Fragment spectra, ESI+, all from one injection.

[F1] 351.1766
67.054:7[C5H7+] 70.065:8[C4H8N+] 84.081:93[C5H10N+] 85.084:6 130.087:26[C6H12NO2+] 204.087:6[C8H14NO5+] 234.113:5[C13H16NO3+] 297.145:11[C14H21N2O5+ (3 H2O lost)] 333.166:18[C14H25N2O7+ (H2O lost)] 351.178:100[C14H27N2O8+ precursor]
Which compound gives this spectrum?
Ion C14H27N2O8+, likely [M+H]+ of C14H26N2O8; structure open. (p = 0.93). Eluted at 19.3 min. Collision energy 53.

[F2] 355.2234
67.054:8[C5H7+] 70.065:17[C4H8N+] 84.081:100[C5H10N+] 130.087:21[C6H12NO2+] 161.097:8[C11H13O+] 192.102:8[C11H14NO2+] 226.144:22[C12H20NO3+] 249.185:12[C16H25O2+] 310.203:11 355.225:63[C18H31N2O5+ precursor]
Identity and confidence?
Tentative composition C18H31N2O5+. (p = 0.76). Eluted at 19.3 min. Collision energy 53.

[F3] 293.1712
70.065:13[C4H8N+] 81.034:11[C5H5O+] 84.081:100[C5H10N+] 111.044:24[C6H7O2+] 128.071:8[C6H10NO2+] 130.087:28[C6H12NO2+] 165.103:35[C9H13N2O+] 195.066:11 239.139:14[C12H19N2O3+ (3 H2O lost)] 275.161:27[C12H23N2O5+ (H2O lost)]
What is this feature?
Ion C12H25N2O6+, likely [M+H]+ of C12H24N2O6; structure open. Class: Carboxylic acids and derivatives. (p = 0.96). Eluted at 19.3 min. Collision energy 53.

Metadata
Species named by the depositors: Mus musculus
MS platform: Thermo Q Exactive Orbitrap
Study design: Germ-free NOD mice were colonized with stool microbiota from human trial participants who did or did not respond to short-chain fatty acid biotherapy. Stool metabolomes of the pups were compared between mice receiving responder and non-responder microbiota.
Run details: chromatography: HILIC; Merck SeQuant ZIC-pHILIC (150 x 2.1mm,5um); material: Feces
Project: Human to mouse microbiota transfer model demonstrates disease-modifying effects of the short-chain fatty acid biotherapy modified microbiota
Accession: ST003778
